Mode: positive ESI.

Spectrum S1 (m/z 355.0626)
mz 108.0437 abund 237 C6H6NO+
mz 130.0157 abund 461 C4H5ClN3+
mz 156.0104 abund 999 C6H6NO2S+
mz 182.0483 abund 439 C8H9ClN3+
mz 200.0584 abund 988 C8H11ClN3O+
mz 202.0549 abund 158
mz 285.0221 abund 771 C12H12ClNO3S+•
mz 287.0195 abund 142
mz 353.2310 abund 236
mz 355.0615 abund 866 C14H16ClN4O3S+ precursor
Assignment: Likely formula C14H15ClN4O3S ([M+H]+, ion C14H16ClN4O3S+). Likely class: Benzene and substituted derivatives. RT 184 s.

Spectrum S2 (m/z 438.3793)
mz 85.1008 abund 144 C6H13+
mz 89.0595 abund 519
mz 133.0847 abund 351
mz 177.1127 abund 94
mz 195.1247 abund 117
mz 239.1480 abund 858 C10H23O6+
mz 240.1489 abund 78
mz 421.3531 abund 999 C23H49O6+ (NH3 lost)
mz 422.3564 abund 173
mz 438.3775 abund 173 C23H52NO6+ precursor
Assignment: Likely formula C23H48O6 ([M+NH4]+, ion C23H52NO6+). RT 402 s.
Candidates for C23H48O6 [M+NH4]+, with the chance of each: 2-[2-[2-[2-(2-tridecoxyethoxy)ethoxy]ethoxy]ethoxy]ethanol, CCCCCCCCCCCCCOCCOCCOCCOCCOCCO, p=30%; something else, p=70%

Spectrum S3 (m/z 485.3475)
mz 89.0599 abund 350
mz 121.0660 abund 190
mz 133.0853 abund 558
mz 177.1107 abund 280
mz 209.1179 abund 187 C12H17O3+
mz 247.2055 abund 249 C17H27O+
mz 291.2320 abund 397 C19H31O2+
mz 359.2058 abund 687 C18H31O7+
mz 360.2076 abund 134
mz 485.3443 abund 999 C27H49O7+ precursor
Assignment: Likely formula C27H48O7 ([M+H]+, ion C27H49O7+). Likely class: Benzene and substituted derivatives. RT 376 s.
Candidates for C27H48O7 [M+H]+, with the chance of each: CCCCCCC(C)(C)c1ccc(OCCOCCOCCOCCOCCOCCO)cc1, p=26%; CCCCCCCCCc1ccc(OCCOCCOCCOCCOCCOCCO)cc1, p=5%; something else, p=69%

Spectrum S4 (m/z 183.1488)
mz 85.0669 abund 46
mz 95.0504 abund 41
mz 95.0736 abund 55
mz 100.0751 abund 36
mz 141.9563 abund 112
mz 142.9999 abund 36
mz 156.1387 abund 999 C9H18NO+ (HCN lost)
mz 159.9668 abund 40
mz 172.0767 abund 44
mz 183.1481 abund 490 C10H19N2O+ precursor
Assignment: Likely formula C10H18N2O ([M+H]+, ion C10H19N2O+). RT 180 s.
Candidates for C10H18N2O [M+H]+, with the chance of each: 2-methyl-2-(oxolan-2-ylmethylamino)butanenitrile, CCC(C)(C#N)NCC1CCCO1, p=4%; 2-(oxolan-2-ylmethylamino)pentanenitrile, CCCC(C#N)NCC1CCCO1, p=3%; CN(CC1CCCO1)C(C)(C)C#N, p=3%; something else, p=90%

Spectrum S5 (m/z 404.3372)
mz 88.0723 abund 223
mz 106.0868 abund 901 C4H12NO2+
mz 135.1187 abund 120
mz 163.0753 abund 103 C10H11O2+
mz 368.3156 abund 348 C22H42NO3+ (2 H2O lost)
mz 386.2893 abund 127
mz 386.3264 abund 703 C22H44NO4+ (H2O lost)
mz 387.3342 abund 201
mz 402.2861 abund 105
mz 404.3369 abund 999 C22H46NO5+ precursor
Assignment: Composition C22H46NO5+; not identified further. RT 285 s.
